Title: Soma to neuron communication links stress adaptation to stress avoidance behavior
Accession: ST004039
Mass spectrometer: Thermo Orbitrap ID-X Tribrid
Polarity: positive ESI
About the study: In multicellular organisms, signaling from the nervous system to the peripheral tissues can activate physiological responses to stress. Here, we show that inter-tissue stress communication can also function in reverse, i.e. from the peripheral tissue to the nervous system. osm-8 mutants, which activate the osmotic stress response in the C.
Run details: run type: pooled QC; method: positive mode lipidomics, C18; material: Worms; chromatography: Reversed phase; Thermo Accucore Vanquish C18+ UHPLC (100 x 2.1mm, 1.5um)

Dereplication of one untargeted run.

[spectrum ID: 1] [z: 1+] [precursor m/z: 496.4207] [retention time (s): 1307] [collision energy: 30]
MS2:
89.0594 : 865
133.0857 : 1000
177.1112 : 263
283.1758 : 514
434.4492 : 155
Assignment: C26H58NO7+; most likely C26H54O7 as [M+NH4]+. No structure assigned. Likely class: Organooxygen compounds.
Possible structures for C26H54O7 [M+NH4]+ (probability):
30% 3,6,9,12,15,18-Hexaoxadotriacontan-1-ol, CCCCCCCCCCCCCCOCCOCCOCCOCCOCCOCCO
7% CCCCCCCCCCCCC(C)OCCOCCOCCOCCOCCOCCO (in silico)
63% none of these

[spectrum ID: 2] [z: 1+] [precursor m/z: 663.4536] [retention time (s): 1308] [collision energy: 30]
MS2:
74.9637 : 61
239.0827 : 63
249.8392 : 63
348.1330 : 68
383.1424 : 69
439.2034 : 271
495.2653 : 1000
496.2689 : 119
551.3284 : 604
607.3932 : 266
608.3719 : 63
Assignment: [M+H]+ of Tris(2,4-di-tert-butylphenyl)phosphate (C42H63O4P); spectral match. CC(C)(C)c1ccc(OP(=O)(Oc2ccc(C(C)(C)C)cc2C(C)(C)C)Oc2ccc(C(C)(C)C)cc2C(C)(C)C)c(C(C)(C)C)c1. (Organic acids and derivatives / Organic phosphoric acids and derivatives).
Assigned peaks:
m/z 439.2034 C26H32O4P+
m/z 495.2653 C30H40O4P+
m/z 551.3284 C34H48O4P+

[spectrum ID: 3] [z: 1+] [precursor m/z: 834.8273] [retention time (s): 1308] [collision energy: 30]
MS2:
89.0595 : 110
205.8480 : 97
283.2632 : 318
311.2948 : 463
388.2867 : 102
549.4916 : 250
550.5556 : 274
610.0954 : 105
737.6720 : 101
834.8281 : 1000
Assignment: Not annotated.

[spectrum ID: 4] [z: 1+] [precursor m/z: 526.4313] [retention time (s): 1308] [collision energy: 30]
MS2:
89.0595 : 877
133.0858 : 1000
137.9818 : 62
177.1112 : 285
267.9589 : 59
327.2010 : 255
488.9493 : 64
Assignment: C27H60NO8+; most likely C27H56O8 as [M+NH4]+. No structure assigned. Likely class: Organooxygen compounds.
Possible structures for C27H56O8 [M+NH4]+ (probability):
19% CCCCCCCCCCCCCOCCOCCOCCOCCOCCOCCOCCO
10% CCCCCCCCCCCC(C)OCCOCCOCCOCCOCCOCCOCCO (in silico)
71% none of these
Assigned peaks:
m/z 327.2010 C14H31O8+

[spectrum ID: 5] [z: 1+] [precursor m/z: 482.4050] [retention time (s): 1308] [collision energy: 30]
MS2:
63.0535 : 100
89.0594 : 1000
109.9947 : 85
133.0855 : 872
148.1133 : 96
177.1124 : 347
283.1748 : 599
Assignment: C25H56NO7+; most likely C25H52O7 as [M+NH4]+. No structure assigned. Likely class: Organooxygen compounds.
Possible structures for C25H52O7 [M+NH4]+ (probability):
28% CCCCCCCCCCCCCOCCOCCOCCOCCOCCOCCO
6% CCCCCCCCCCCC(C)OCCOCCOCCOCCOCCOCCO (in silico)
66% none of these
Assigned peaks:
m/z 283.1748 C12H27O7+

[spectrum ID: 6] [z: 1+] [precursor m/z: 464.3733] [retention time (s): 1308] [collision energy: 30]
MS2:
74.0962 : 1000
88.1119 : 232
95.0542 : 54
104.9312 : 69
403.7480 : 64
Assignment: The ion is C28H50NO4+.
Assigned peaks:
m/z 74.0962 C4H12N+
m/z 88.1119 C5H14N+

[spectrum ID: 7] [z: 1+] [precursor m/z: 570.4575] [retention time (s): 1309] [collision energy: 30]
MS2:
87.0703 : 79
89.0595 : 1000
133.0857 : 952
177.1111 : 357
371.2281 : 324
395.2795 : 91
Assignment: C29H64NO9+; most likely C29H60O9 as [M+NH4]+. No structure assigned. Likely class: Organooxygen compounds.
Possible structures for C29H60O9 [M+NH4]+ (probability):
26% CCCCCCCCCCCC(C)OCCOCCOCCOCCOCCOCCOCCOCCO
14% CCCCCCCCCCCCCOCCOCCOCCOCCOCCOCCOCCOCCO
4% CCCCCCCCCCC(CC)OCCOCCOCCOCCOCCOCCOCCOCCO (in silico)
3% CCCCCCC(CCCCCC)OCCOCCOCCOCCOCCOCCOCCOCCO (in silico)
53% none of these
Assigned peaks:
m/z 89.0595 C4H9O2+
m/z 133.0857 C6H13O3+
m/z 177.1111 C8H17O4+

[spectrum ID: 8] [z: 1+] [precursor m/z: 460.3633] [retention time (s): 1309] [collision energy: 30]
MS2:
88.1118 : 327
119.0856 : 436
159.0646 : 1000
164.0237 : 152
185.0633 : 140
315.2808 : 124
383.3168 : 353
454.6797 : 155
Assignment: The ion is C25H50NO6+.
Assigned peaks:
m/z 119.0856 C9H11+
m/z 159.0646 C7H11O4+

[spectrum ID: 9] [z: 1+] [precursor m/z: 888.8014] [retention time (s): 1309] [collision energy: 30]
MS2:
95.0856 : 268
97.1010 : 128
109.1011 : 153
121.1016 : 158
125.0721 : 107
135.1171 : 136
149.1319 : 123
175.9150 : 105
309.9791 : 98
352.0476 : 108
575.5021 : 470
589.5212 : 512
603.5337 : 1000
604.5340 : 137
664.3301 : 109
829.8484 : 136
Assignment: Level 3: TG 53:3 | C56H102O6 | [M+NH4]+.
Assigned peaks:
m/z 95.0856 C7H11+
m/z 97.1010 C7H13+
m/z 109.1011 C8H13+
m/z 121.1016 C9H13+
m/z 135.1171 C10H15+
m/z 149.1319 C11H17+
m/z 575.5021 C37H67O4+
m/z 603.5337 C39H71O4+

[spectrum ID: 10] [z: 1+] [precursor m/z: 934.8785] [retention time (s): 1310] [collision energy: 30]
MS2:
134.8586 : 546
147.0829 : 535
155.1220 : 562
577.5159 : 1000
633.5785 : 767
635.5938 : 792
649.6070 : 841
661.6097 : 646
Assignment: Lipid: TG 56:1 (C59H112O6, [M+NH4]+).
Assigned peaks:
m/z 661.6097 C43H81O4+

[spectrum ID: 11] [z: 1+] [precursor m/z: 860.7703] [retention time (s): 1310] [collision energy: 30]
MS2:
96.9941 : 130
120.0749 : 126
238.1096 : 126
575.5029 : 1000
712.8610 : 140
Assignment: triacylglycerol; TG 51:3; C54H98O6; [M+NH4]+. Only the total of carbons and double bonds is known.
Assigned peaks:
m/z 575.5029 C37H67O4+

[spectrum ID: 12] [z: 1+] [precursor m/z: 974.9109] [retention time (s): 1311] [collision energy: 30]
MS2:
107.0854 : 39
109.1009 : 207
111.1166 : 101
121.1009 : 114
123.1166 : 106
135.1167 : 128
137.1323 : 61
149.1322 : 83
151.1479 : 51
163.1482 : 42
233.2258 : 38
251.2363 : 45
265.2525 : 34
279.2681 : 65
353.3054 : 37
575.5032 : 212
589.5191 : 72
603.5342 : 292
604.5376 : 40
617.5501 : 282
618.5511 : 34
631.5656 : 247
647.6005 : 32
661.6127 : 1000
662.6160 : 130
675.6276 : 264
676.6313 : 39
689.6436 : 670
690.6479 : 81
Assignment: triacylglycerol; TG 59:2; C62H116O6; [M+NH4]+.
Assigned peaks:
m/z 109.1009 C8H13+
m/z 111.1166 C8H15+
m/z 121.1009 C9H13+
m/z 123.1166 C9H15+
m/z 135.1167 C10H15+
m/z 137.1323 C10H17+
m/z 149.1322 C11H17+
m/z 151.1479 C11H19+
m/z 163.1482 C12H19+
m/z 251.2363 C17H31O+
m/z 279.2681 C19H35O+
m/z 575.5032 C37H67O4+
m/z 589.5191 C38H69O4+
m/z 603.5342 C39H71O4+
m/z 617.5501 C40H73O4+
m/z 631.5656 C41H75O4+
m/z 661.6127 C43H81O4+
m/z 675.6276 C44H83O4+
m/z 689.6436 C45H85O4+

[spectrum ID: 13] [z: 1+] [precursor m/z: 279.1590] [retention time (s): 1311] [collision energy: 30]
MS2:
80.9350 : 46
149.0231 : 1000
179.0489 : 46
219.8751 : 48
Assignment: The ion is C16H23O4+. Likely class: Benzene and substituted derivatives.
Possible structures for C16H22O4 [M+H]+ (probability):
26% Dibutyl phthalate, CCCCOC(=O)c1ccccc1C(=O)OCCCC
6% Diisobutyl phthalate, CC(C)COC(=O)c1ccccc1C(=O)OCC(C)C
5% Octyl hydrogen phthalate, CCCCCCCCOC(=O)c1ccccc1C(=O)O
4% MEHP, CCCCC(CC)COC(=O)c1ccccc1C(=O)O
59% none of these
Assigned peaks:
m/z 149.0231 C8H5O3+

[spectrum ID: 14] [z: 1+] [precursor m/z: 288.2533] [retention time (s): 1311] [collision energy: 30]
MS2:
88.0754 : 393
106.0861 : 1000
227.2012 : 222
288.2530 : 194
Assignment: [M+H]+ of C16H33NO3: Lauryl diethanolamide, CCCCCCCCCCCC(=O)N(CCO)CCO, or an isomer much like it. Likely class: Fatty Acyls.
Possible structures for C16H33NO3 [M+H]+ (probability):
16% Lauryl diethanolamide, CCCCCCCCCCCC(=O)N(CCO)CCO
84% none of these
Assigned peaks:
m/z 88.0754 C4H10NO+
m/z 106.0861 C4H12NO2+
m/z 288.2530 precursor

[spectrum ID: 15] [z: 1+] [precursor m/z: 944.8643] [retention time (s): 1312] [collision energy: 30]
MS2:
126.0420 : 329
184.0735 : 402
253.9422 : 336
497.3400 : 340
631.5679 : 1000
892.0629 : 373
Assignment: Lipid: TG 57:3 (C60H110O6, [M+NH4]+).

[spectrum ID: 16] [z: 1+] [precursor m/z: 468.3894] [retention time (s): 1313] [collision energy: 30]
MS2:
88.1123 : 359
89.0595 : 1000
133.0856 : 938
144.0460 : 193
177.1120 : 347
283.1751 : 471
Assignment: The ion is C24H54NO7+. Likely class: Organooxygen compounds.
Assigned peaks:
m/z 283.1751 C12H27O7+

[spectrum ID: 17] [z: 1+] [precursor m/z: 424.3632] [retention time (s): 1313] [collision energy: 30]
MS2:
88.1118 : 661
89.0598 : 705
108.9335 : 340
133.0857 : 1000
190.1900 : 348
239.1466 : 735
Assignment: The ion is C22H50NO6+. Likely class: Organooxygen compounds.

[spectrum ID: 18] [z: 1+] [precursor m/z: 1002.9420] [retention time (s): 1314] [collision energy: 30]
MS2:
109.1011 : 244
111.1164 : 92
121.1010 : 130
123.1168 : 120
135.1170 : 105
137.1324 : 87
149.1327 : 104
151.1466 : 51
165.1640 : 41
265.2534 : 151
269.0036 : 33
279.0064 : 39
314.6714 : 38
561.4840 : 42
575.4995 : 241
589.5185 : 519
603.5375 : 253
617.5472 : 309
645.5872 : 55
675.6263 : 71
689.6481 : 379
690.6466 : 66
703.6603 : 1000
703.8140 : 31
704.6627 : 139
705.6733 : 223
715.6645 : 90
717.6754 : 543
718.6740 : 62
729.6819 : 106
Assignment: Lipid: TG 61:2 (C64H120O6, [M+NH4]+).
Assigned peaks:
m/z 109.1011 C8H13+
m/z 111.1164 C8H15+
m/z 121.1010 C9H13+
m/z 123.1168 C9H15+
m/z 135.1170 C10H15+
m/z 137.1324 C10H17+
m/z 149.1327 C11H17+
m/z 165.1640 C12H21+
m/z 589.5185 C38H69O4+
m/z 675.6263 C44H83O4+
m/z 703.6603 C46H87O4+
m/z 705.6733 C46H89O4+
m/z 717.6754 C47H89O4+
